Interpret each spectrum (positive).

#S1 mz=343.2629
55.0549, 15% "C4H7+" / 57.0342, 10% "C3H5O+" / 57.0705, 33% "C4H9+" / 67.0548, 37% "C5H7+" / 69.0703, 17% "C5H9+" / 71.0860, 20% "C5H11+" / 79.0547, 25% "C6H7+" / 81.0704, 41% "C6H9+" / 91.0546, 31% "C7H7+" / 93.0702, 33% "C7H9+" / 95.0858, 36% "C7H11+" / 105.0700, 27% "C8H9+" / 107.0858, 26% "C8H11+" / 109.1013, 25% "C8H13+" / 117.0700, 20% "C9H9+" / 119.0854, 32% "C9H11+" / 121.1013, 22% "C9H13+" / 131.0852, 35% "C10H11+" / 133.1011, 26% "C10H13+" / 135.1168, 17% "C10H15+" / 145.1009, 23% "C11H13+ loss of C12H22O2" / 147.1166, 18% "C11H15+ loss of C12H20O2" / 149.1320, 12% "C11H17+ loss of C12H18O2" / 159.1164, 16% "C12H15+ loss of C11H20O2" / 161.1321, 17% "C12H17+ loss of C11H18O2" / 169.1005, 9% / 171.1165, 11% "C13H15+ loss of C10H20O2" / 173.1322, 16% "C13H17+ loss of C10H18O2" / 175.1480, 12% "C13H19+ loss of C10H16O2" / 187.1473, 10% / 201.1636, 10% "C15H21+ loss of C8H14O2" / 215.1789, 9% "C16H23+ loss of C7H12O2" / 293.2261, 12% "C22H29+ loss of CH6O2" / 311.2361, 18% / 341.3044, 38% / 343.2623, 100% "C23H35O2+ precursor"
Annotation: Ion formula C23H35O2+; adduct and structure open. Retention time: 17 s.

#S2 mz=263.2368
55.0549, 29% "C4H7+" / 57.0705, 25% "C4H9+" / 67.0548, 76% "C5H7+ loss of C13H24O" / 69.0705, 33% "C5H9+ loss of C13H22O" / 70.0657, 10% / 71.0861, 16% "C5H11+ loss of C13H20O" / 79.0547, 39% "C6H7+ loss of C12H24O" / 81.0703, 100% "C6H9+ loss of C12H22O" / 83.0496, 11% "C5H7O+ loss of C13H24" / 83.0859, 30% "C6H11+ loss of C12H20O" / 84.9601, 27% / 91.0545, 30% "C7H7+ loss of C11H24O" / 93.0703, 39% "C7H9+ loss of C11H22O" / 95.0858, 87% "C7H11+ loss of C11H20O" / 97.0652, 14% "C6H9O+ loss of C12H22" / 97.1014, 17% "C7H13+ loss of C11H18O" / 98.9757, 24% / 105.0701, 30% "C8H9+ loss of C10H22O" / 107.0857, 35% "C8H11+ loss of C10H20O" / 109.1013, 48% "C8H13+ loss of C10H18O" / 119.0856, 28% "C9H11+ loss of C9H20O" / 121.1012, 31% "C9H13+ loss of C9H18O" / 122.0715, 16% / 123.1169, 18% "C9H15+ loss of C9H16O" / 133.1015, 30% "C10H13+ loss of C8H18O" / 135.1163, 27% "C10H15+ loss of C8H16O" / 137.1328, 11% "C10H17+ loss of C8H14O" / 147.1170, 20% "C11H15+ loss of C7H16O" / 149.1325, 16% "C11H17+ loss of C7H14O" / 158.9962, 11% / 161.1321, 14% "C12H17+ loss of C6H14O" / 163.1479, 16% "C12H19+ loss of C6H12O" / 238.9362, 12% / 244.9351, 11% / 245.2261, 56% "C18H29+ loss of H2O" / 263.2363, 97% "C18H31O+ precursor"
Annotation: Level 4: C18H31O+. Retention time: 17 s.

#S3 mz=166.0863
67.0548, 5% "C5H7+ loss of C4H5NO2" / 79.0547, 8% "C6H7+ loss of C3H5NO2" / 84.9601, 63% / 91.0545, 4% "C7H7+ loss of C2H5NO2" / 93.0702, 6% "C7H9+ loss of C2H3NO2" / 95.0494, 5% "C6H7O+ loss of C3H5NO" / 102.9705, 8% / 103.0545, 8% "C8H7+ loss of CH5NO2" / 108.0446, 10% "C6H6NO+ loss of C3H6O" / 120.0808, 100% "C8H10N+ loss of CH2O2" / 121.0841, 9% / 124.0506, 5% / 166.0852, 10% "C9H12NO2+ precursor"
Annotation: Likely formula C9H11NO2 ([M+H]+, ion C9H12NO2+). Retention time: 14 s.
Chance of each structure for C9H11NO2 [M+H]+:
Phenylalanine, NC(Cc1ccccc1)C(=O)O 0.49
other 0.51

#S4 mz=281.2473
55.0549, 65% "C4H7+" / 57.0705, 58% "C4H9+" / 67.0548, 62% "C5H7+" / 69.0704, 100% "C5H9+" / 71.0861, 34% "C5H11+" / 79.0549, 24% "C6H7+" / 81.0703, 81% "C6H9+" / 83.0859, 75% "C6H11+ loss of C12H22O2" / 84.9600, 28% / 85.1014, 17% "C6H13+ loss of C12H20O2" / 91.0545, 18% "C7H7+ loss of C11H26O2" / 93.0701, 35% "C7H9+ loss of C11H24O2" / 95.0858, 83% "C7H11+ loss of C11H22O2" / 97.0650, 18% "C6H9O+ loss of C12H24O" / 97.1014, 55% "C7H13+ loss of C11H20O2" / 105.0702, 21% "C8H9+ loss of C10H24O2" / 107.0856, 21% "C8H11+ loss of C10H22O2" / 109.1012, 40% "C8H13+ loss of C10H20O2" / 111.1169, 28% "C8H15+ loss of C10H18O2" / 119.0857, 24% "C9H11+ loss of C9H22O2" / 121.1014, 29% "C9H13+ loss of C9H20O2" / 123.1169, 24% "C9H15+ loss of C9H18O2" / 133.1011, 16% "C10H13+ loss of C8H20O2" / 134.0961, 18% / 135.1167, 27% "C10H15+ loss of C8H18O2" / 147.1166, 14% "C11H15+ loss of C7H18O2" / 149.1323, 18% "C11H17+ loss of C7H16O2" / 151.0612, 15% / 200.9184, 17% / 208.8830, 24% / 234.9512, 14% / 239.9948, 13% / 245.2255, 29% / 256.9071, 20% / 259.8942, 16% / 263.2358, 32%
Annotation: Ion formula C18H33O2+; adduct and structure open. Retention time: 26 s.

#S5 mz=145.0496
53.0393, 8% "C4H5+ loss of C2H4O4" / 55.0186, 4% "C3H3O+ loss of C3H6O3" / 57.0342, 5% "C3H5O+ loss of C3H4O3" / 71.0497, 32% "C4H7O+ loss of C2H2O3" / 81.0340, 9% "C5H5O+ loss of CH2O2 + H2O" / 84.9600, 6% / 85.0288, 6% "C4H5O2+ loss of C2H4O2" / 98.0603, 9% / 99.0443, 100% "C5H7O2+ loss of CH2O2" / 100.0476, 8% / 122.0192, 9% / 127.0390, 21% "C6H7O3+ loss of H2O" / 143.0335, 4% / 145.0495, 16% "C6H9O4+ precursor"
Annotation: Ion formula C6H9O4+; adduct and structure open. Retention time: 22 s.

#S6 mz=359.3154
55.0550, 23% "C4H7+" / 57.0342, 6% "C3H5O+" / 57.0706, 100% "C4H9+" / 58.0739, 5% / 67.0548, 44% "C5H7+" / 69.0705, 28% "C5H9+" / 71.0861, 69% "C5H11+" / 72.0814, 6% / 79.0548, 17% "C6H7+" / 81.0704, 52% "C6H9+" / 83.0859, 25% "C6H11+" / 85.1017, 31% "C6H13+" / 91.0545, 7% "C7H7+" / 93.0702, 20% "C7H9+" / 95.0858, 75% "C7H11+" / 96.0889, 5% / 97.1015, 26% "C7H13+" / 107.0859, 7% "C8H11+" / 109.1015, 35% "C8H13+" / 111.1172, 14% "C8H15+" / 117.0697, 5% "C9H9+" / 121.1014, 18% "C9H13+" / 123.1169, 16% "C9H15+" / 131.0857, 5% "C10H11+" / 135.1167, 5% "C10H15+" / 137.1323, 5% "C10H17+" / 143.0850, 4% / 149.1328, 5% "C11H17+" / 151.1472, 5% / 232.9263, 4% / 265.2530, 12% "C18H33O+ loss of C3H10O3" / 266.2561, 5% / 267.2675, 19% / 285.2781, 5% / 341.3044, 67% / 342.3075, 17%
Annotation: Likely formula C21H42O4 ([M+H]+, ion C21H43O4+). Class: Glycerolipids. Retention time: 18 s.

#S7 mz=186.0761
55.0550, 5% "C4H7+ loss of C4H5NO4" / 57.0341, 6% "C3H5O+ loss of C5H7NO3" / 67.0548, 4% "C5H7+ loss of C3H5NO4" / 69.0704, 6% "C5H9+ loss of C3H3NO4" / 84.0448, 8% "C4H6NO+ loss of C4H6O3" / 85.0288, 100% "C4H5O2+ loss of C4H7NO2" / 86.0320, 4% / 114.0550, 61% "C5H8NO2+ loss of C3H4O2" / 126.0550, 8% "C6H8NO2+ loss of C2H4O2" / 140.0704, 7% "C7H10NO2+ loss of CH2O2" / 186.0760, 11% "C8H12NO4+ precursor"
Annotation: Ion formula C8H12NO4+; adduct and structure open. Retention time: 12 s.

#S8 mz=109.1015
53.0393, 13% "C4H5+ loss of C4H8" / 55.0185, 7% / 55.0549, 25% "C4H7+ loss of C4H6" / 65.0391, 9% "C5H5+ loss of C3H8" / 67.0548, 100% "C5H7+ loss of C3H6" / 68.0581, 5% / 69.0704, 15% "C5H9+ loss of C3H4" / 79.0547, 18% "C6H7+ loss of C2H6" / 80.0500, 9% / 80.0579, 8% / 81.0339, 24% / 81.0703, 35% "C6H9+ loss of C2H4" / 82.0656, 12% / 83.0496, 14% / 91.0545, 10% / 93.0702, 9% "C7H9+ loss of CH4" / 95.0495, 4% / 107.0856, 5% / 109.1013, 49% "C8H13+ precursor"
Annotation: Ion formula C8H13+; adduct and structure open. Retention time: 2 s.

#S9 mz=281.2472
55.0549, 63% "C4H7+" / 57.0706, 50% "C4H9+" / 67.0548, 48% "C5H7+" / 69.0704, 100% "C5H9+" / 71.0497, 8% "C4H7O+" / 71.0860, 33% "C5H11+" / 79.0546, 26% "C6H7+" / 81.0703, 68% "C6H9+" / 83.0859, 67% "C6H11+ loss of C12H22O2" / 85.1015, 16% "C6H13+ loss of C12H20O2" / 91.0546, 15% "C7H7+ loss of C11H26O2" / 93.0701, 29% "C7H9+ loss of C11H24O2" / 95.0858, 66% "C7H11+ loss of C11H22O2" / 97.0650, 15% "C6H9O+ loss of C12H24O" / 97.1014, 50% "C7H13+ loss of C11H20O2" / 105.0700, 19% "C8H9+ loss of C10H24O2" / 107.0858, 25% "C8H11+ loss of C10H22O2" / 109.1013, 33% "C8H13+ loss of C10H20O2" / 111.1169, 19% "C8H15+ loss of C10H18O2" / 119.0854, 15% "C9H11+ loss of C9H22O2" / 121.1011, 25% "C9H13+ loss of C9H20O2" / 123.1169, 14% "C9H15+ loss of C9H18O2" / 125.0958, 8% "C8H13O+ loss of C10H20O" / 133.1010, 19% "C10H13+ loss of C8H20O2" / 135.1169, 19% "C10H15+ loss of C8H18O2" / 137.1322, 8% "C10H17+ loss of C8H16O2" / 147.1166, 12% "C11H15+ loss of C7H18O2" / 149.1324, 19% "C11H17+ loss of C7H16O2" / 153.1271, 7% "C10H17O+ loss of C8H16O" / 161.1322, 12% / 163.1481, 11% "C12H19+ loss of C6H14O2" / 167.1424, 8% / 175.1485, 11% / 245.2259, 24% / 247.2414, 10% / 263.2360, 29%
Annotation: Ion formula C18H33O2+; adduct and structure open. Class: Fatty Acyls. Retention time: 2 s.

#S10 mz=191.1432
55.0549, 34% "C4H7+ loss of C9H12O" / 56.9655, 42% / 67.0548, 67% "C5H7+ loss of C8H12O" / 69.0704, 22% "C5H9+ loss of C8H10O" / 72.0813, 25% / 79.0547, 83% "C6H7+ loss of C7H12O" / 81.0340, 35% "C5H5O+ loss of C8H14" / 81.0703, 76% "C6H9+ loss of C7H10O" / 83.0495, 26% "C5H7O+ loss of C8H12" / 84.9601, 34% / 91.0545, 100% "C7H7+ loss of C6H12O" / 93.0701, 66% "C7H9+ loss of C6H10O" / 95.0494, 27% "C6H7O+ loss of C7H12" / 95.0858, 59% "C7H11+ loss of C6H8O" / 105.0700, 85% "C8H9+ loss of C5H10O" / 107.0492, 25% "C7H7O+ loss of C6H12" / 107.0857, 38% "C8H11+ loss of C5H8O" / 109.0649, 50% "C7H9O+ loss of C6H10" / 109.1014, 24% "C8H13+ loss of C5H6O" / 116.9662, 30% / 117.0699, 43% "C9H9+ loss of C4H10O" / 119.0855, 48% "C9H11+ loss of C4H8O" / 120.0809, 35% / 121.1012, 31% "C9H13+ loss of C4H6O" / 121.9661, 28% / 131.0854, 58% "C10H11+ loss of C3H8O" / 133.0648, 37% "C9H9O+ loss of C4H10" / 133.1010, 41% "C10H13+ loss of C3H6O" / 139.9820, 31% / 145.1010, 26% "C11H13+ loss of C2H6O" / 146.0595, 27% / 146.0960, 37% / 147.1167, 32% "C11H15+ loss of C2H4O" / 167.9766, 45% / 173.1320, 23% "C13H17+ loss of H2O" / 191.1427, 46% "C13H19O+ precursor"
Annotation: The ion is best explained as C13H19O+. Retention time: 22 s.

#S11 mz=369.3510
55.0549, 17% "C4H7+" / 57.0705, 14% "C4H9+" / 67.0548, 27% "C5H7+" / 69.0705, 23% "C5H9+" / 71.0860, 15% "C5H11+" / 79.0547, 12% "C6H7+" / 81.0703, 54% "C6H9+" / 83.0860, 23% "C6H11+" / 91.0544, 12% "C7H7+" / 93.0702, 28% "C7H9+" / 95.0858, 50% "C7H11+" / 97.1014, 13% "C7H13+" / 105.0701, 28% "C8H9+" / 107.0856, 26% "C8H11+" / 109.1014, 46% "C8H13+" / 119.0856, 24% "C9H11+" / 121.1011, 18% "C9H13+" / 123.1169, 19% "C9H15+" / 133.1011, 24% "C10H13+" / 135.1167, 35% "C10H15+" / 137.1324, 6% "C10H17+" / 147.1166, 61% "C11H15+" / 148.1199, 7% / 149.1323, 14% "C11H17+" / 159.1164, 6% "C12H15+" / 161.1321, 41% "C12H17+" / 175.1479, 19% "C13H19+ loss of C14H26" / 189.1638, 9% "C14H21+ loss of C13H24" / 201.1631, 6% / 203.1792, 8% "C15H23+ loss of C12H22" / 215.1793, 8% "C16H23+ loss of C11H22" / 229.1942, 6% / 233.2257, 7% / 243.2103, 9% "C18H27+ loss of C9H18" / 259.2417, 7% "C19H31+ loss of C8H14" / 369.3507, 100% "C27H45+ precursor"
Annotation: Ion formula C27H45+; adduct and structure open. Class: Steroids and steroid derivatives. Retention time: 1 s.

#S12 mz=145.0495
53.0393, 11% "C4H5+ loss of C2H4O4" / 55.0186, 7% "C3H3O+ loss of C3H6O3" / 57.0342, 8% "C3H5O+ loss of C3H4O3" / 69.0341, 4% "C4H5O+ loss of C2H4O3" / 70.0657, 6% / 71.0497, 37% "C4H7O+ loss of C2H2O3" / 81.0340, 13% "C5H5O+ loss of CH2O2 + H2O" / 83.0496, 4% "C5H7O+ loss of CH2O3" / 85.0287, 9% "C4H5O2+ loss of C2H4O2" / 91.0546, 6% / 98.0603, 19% / 99.0443, 100% "C5H7O2+ loss of CH2O2" / 100.0478, 8% / 118.0651, 8% / 127.0388, 17% "C6H7O3+ loss of H2O" / 145.0493, 12% "C6H9O4+ precursor"
Annotation: Ion formula C6H9O4+; adduct and structure open. Retention time: 1 s.

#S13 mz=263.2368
55.0549, 40% "C4H7+" / 56.9655, 14% / 57.0705, 36% "C4H9+" / 67.0548, 77% "C5H7+ loss of C13H24O" / 69.0704, 29% "C5H9+ loss of C13H22O" / 71.0860, 11% "C5H11+ loss of C13H20O" / 79.0547, 41% "C6H7+ loss of C12H24O" / 81.0703, 97% "C6H9+ loss of C12H22O" / 83.0498, 12% "C5H7O+ loss of C13H24" / 83.0861, 24% "C6H11+ loss of C12H20O" / 84.9600, 27% / 91.0544, 32% "C7H7+ loss of C11H24O" / 93.0702, 45% "C7H9+ loss of C11H22O" / 95.0495, 7% "C6H7O+ loss of C12H24" / 95.0858, 86% "C7H11+ loss of C11H20O" / 97.0650, 11% "C6H9O+ loss of C12H22" / 97.1016, 18% "C7H13+ loss of C11H18O" / 105.0700, 32% "C8H9+ loss of C10H22O" / 107.0855, 28% "C8H11+ loss of C10H20O" / 109.1013, 51% "C8H13+ loss of C10H18O" / 119.0856, 27% "C9H11+ loss of C9H20O" / 121.1014, 33% "C9H13+ loss of C9H18O" / 123.1169, 27% "C9H15+ loss of C9H16O" / 133.1015, 23% "C10H13+ loss of C8H18O" / 135.1165, 19% "C10H15+ loss of C8H16O" / 147.1167, 16% "C11H15+ loss of C7H16O" / 149.1320, 16% "C11H17+ loss of C7H14O" / 161.1323, 14% "C12H17+ loss of C6H14O" / 163.1481, 19% "C12H19+ loss of C6H12O" / 165.1636, 12% "C12H21+ loss of C6H10O" / 175.1475, 12% "C13H19+ loss of C5H12O" / 198.9683, 18% / 244.9349, 14% / 245.2255, 50% / 247.2411, 18% / 263.2364, 100% "C18H31O+ precursor"
Annotation: Ion formula C18H31O+; adduct and structure open. Retention time: 28 s.

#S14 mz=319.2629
55.0549, 21% "C4H7+" / 56.9653, 9% / 57.0706, 10% "C4H9+" / 67.0548, 42% "C5H7+" / 69.0705, 20% "C5H9+" / 79.0548, 32% "C6H7+" / 81.0703, 54% "C6H9+" / 83.0859, 10% "C6H11+" / 91.0545, 27% "C7H7+" / 93.0702, 54% "C7H9+" / 95.0858, 55% "C7H11+" / 105.0702, 32% "C8H9+" / 107.0857, 30% "C8H11+" / 109.1013, 25% "C8H13+" / 119.0856, 32% "C9H11+" / 121.1012, 44% "C9H13+ loss of C12H22O2" / 123.1164, 9% "C9H15+ loss of C12H20O2" / 131.0855, 20% "C10H11+ loss of C11H24O2" / 133.1012, 25% "C10H13+ loss of C11H22O2" / 135.1167, 18% "C10H15+ loss of C11H20O2" / 145.1011, 12% "C11H13+ loss of C10H22O2" / 147.1170, 23% "C11H15+ loss of C10H20O2" / 157.1010, 5% "C12H13+ loss of C9H22O2" / 159.1166, 5% "C12H15+ loss of C9H20O2" / 161.1324, 6% "C12H17+ loss of C9H18O2" / 163.1480, 6% "C12H19+ loss of C9H16O2" / 171.1165, 6% "C13H15+ loss of C8H20O2" / 175.1477, 9% "C13H19+ loss of C8H16O2" / 185.1326, 10% / 189.1277, 5% / 191.1795, 6% "C14H23+ loss of C7H12O2" / 235.1696, 10% "C15H23O2+ loss of C6H12" / 245.2261, 6% / 269.2259, 16% / 287.2364, 19% / 319.2618, 100% "C21H35O2+ precursor"
Annotation: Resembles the [M+H-H2O]+ spectrum of FA 18:3;O (m/z 277.2162); the precursor differs by +C3H6. Ion formula C21H35O2+. Most simply C3H6 more (longer chain), position undetermined. The link is tentative. Retention time: 17 s.

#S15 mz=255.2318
55.0550, 70% "C4H7+" / 56.9655, 27% / 57.0706, 100% "C4H9+ loss of C12H22O2" / 67.0548, 53% "C5H7+ loss of C11H24O2" / 69.0704, 99% "C5H9+ loss of C11H22O2" / 71.0497, 22% "C4H7O+ loss of C12H24O" / 71.0861, 58% "C5H11+ loss of C11H20O2" / 79.0546, 39% "C6H7+ loss of C10H24O2" / 81.0340, 59% "C5H5O+ loss of C11H26O" / 81.0703, 74% "C6H9+ loss of C10H22O2" / 83.0859, 66% "C6H11+ loss of C10H20O2" / 84.9601, 67% / 85.1016, 26% "C6H13+ loss of C10H18O2" / 88.0758, 23% / 93.0703, 42% "C7H9+ loss of C9H22O2" / 95.0858, 58% "C7H11+ loss of C9H20O2" / 97.0651, 35% "C6H9O+ loss of C10H22O" / 97.1013, 35% "C7H13+ loss of C9H18O2" / 107.0856, 37% "C8H11+ loss of C8H20O2" / 109.1011, 37% "C8H13+ loss of C8H18O2" / 111.0804, 23% "C7H11O+ loss of C9H20O" / 121.1013, 32% "C9H13+ loss of C7H18O2" / 127.0390, 28% / 135.1169, 34% "C10H15+ loss of C6H16O2" / 140.0684, 41% / 149.1323, 30% / 165.0693, 28% / 182.0961, 82% / 188.0703, 24% / 206.0811, 31% / 210.0916, 31% / 213.9219, 46% / 219.2102, 39% "C16H27+ loss of 2 H2O" / 228.1016, 73% / 232.9278, 31% / 237.2210, 27% "C16H29O+ loss of H2O"
Annotation: Ion formula C16H31O2+; adduct and structure open. Class: Fatty Acyls. Retention time: 17 s.

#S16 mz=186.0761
55.0550, 5% "C4H7+ loss of C4H5NO4" / 57.0342, 7% "C3H5O+ loss of C5H7NO3" / 69.0704, 6% "C5H9+ loss of C3H3NO4" / 84.0448, 9% "C4H6NO+ loss of C4H6O3" / 85.0288, 100% "C4H5O2+ loss of C4H7NO2" / 86.0321, 4% / 114.0550, 65% "C5H8NO2+ loss of C3H4O2" / 126.0549, 9% "C6H8NO2+ loss of C2H4O2" / 140.0704, 9% "C7H10NO2+ loss of CH2O2" / 140.1432, 4% / 186.0760, 11% "C8H12NO4+ precursor"
Annotation: Ion formula C8H12NO4+; adduct and structure open. Retention time: 2 s.

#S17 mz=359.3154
55.0549, 26% "C4H7+" / 57.0341, 7% "C3H5O+" / 57.0705, 100% "C4H9+" / 65.0389, 5% "C5H5+" / 67.0548, 38% "C5H7+" / 69.0704, 25% "C5H9+" / 71.0861, 86% "C5H11+" / 72.0813, 25% / 79.0548, 21% "C6H7+" / 81.0703, 60% "C6H9+" / 83.0858, 30% "C6H11+" / 84.9602, 5% / 85.0651, 4% "C5H9O+" / 85.1014, 36% "C6H13+" / 91.0545, 10% "C7H7+" / 93.0700, 10% "C7H9+" / 95.0858, 76% "C7H11+" / 97.1014, 24% "C7H13+" / 105.0697, 5% "C8H9+" / 107.0855, 6% "C8H11+" / 109.0644, 4% "C7H9O+" / 109.1010, 36% "C8H13+" / 119.0855, 8% "C9H11+" / 121.1012, 11% "C9H13+" / 123.1169, 18% "C9H15+" / 131.0854, 6% "C10H11+" / 135.1169, 6% "C10H15+" / 147.1159, 5% / 267.2669, 21% / 341.3041, 81% / 342.3079, 20%
Annotation: Likely formula C21H42O4 ([M+H]+, ion C21H43O4+). Class: Glycerolipids. Retention time: 29 s.

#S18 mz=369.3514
55.0549, 13% "C4H7+" / 57.0705, 13% "C4H9+" / 67.0548, 23% "C5H7+" / 69.0704, 23% "C5H9+" / 69.9346, 6% / 71.0862, 10% "C5H11+" / 79.0547, 11% "C6H7+" / 81.0704, 50% "C6H9+" / 83.0859, 24% "C6H11+" / 91.0545, 11% "C7H7+" / 93.0702, 22% "C7H9+" / 95.0858, 51% "C7H11+" / 97.1016, 12% "C7H13+" / 105.0701, 26% "C8H9+" / 107.0857, 23% "C8H11+" / 109.1014, 40% "C8H13+" / 111.1172, 7% "C8H15+" / 119.0855, 20% "C9H11+" / 121.1012, 18% "C9H13+" / 123.1169, 14% "C9H15+" / 133.1010, 20% "C10H13+" / 135.1168, 35% "C10H15+" / 145.1008, 5% "C11H13+" / 147.1167, 55% "C11H15+" / 148.1202, 7% / 149.1320, 15% "C11H17+" / 161.1323, 43% "C12H17+" / 162.1355, 6% / 163.1478, 5% "C12H19+" / 175.1480, 14% "C13H19+ loss of C14H26" / 189.1639, 6% "C14H21+ loss of C13H24" / 203.1786, 6% / 215.1788, 8% / 243.2097, 8% / 259.2415, 6% / 369.3507, 100% "C27H45+ precursor"
Annotation: Ion formula C27H45+; adduct and structure open. Class: Steroids and steroid derivatives. Retention time: 23 s.

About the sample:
Acquired on: Q Exactive Plus
Study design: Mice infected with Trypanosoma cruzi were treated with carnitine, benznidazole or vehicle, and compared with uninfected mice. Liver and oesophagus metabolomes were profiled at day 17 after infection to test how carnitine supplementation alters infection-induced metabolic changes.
Run type: pooled QC
Method: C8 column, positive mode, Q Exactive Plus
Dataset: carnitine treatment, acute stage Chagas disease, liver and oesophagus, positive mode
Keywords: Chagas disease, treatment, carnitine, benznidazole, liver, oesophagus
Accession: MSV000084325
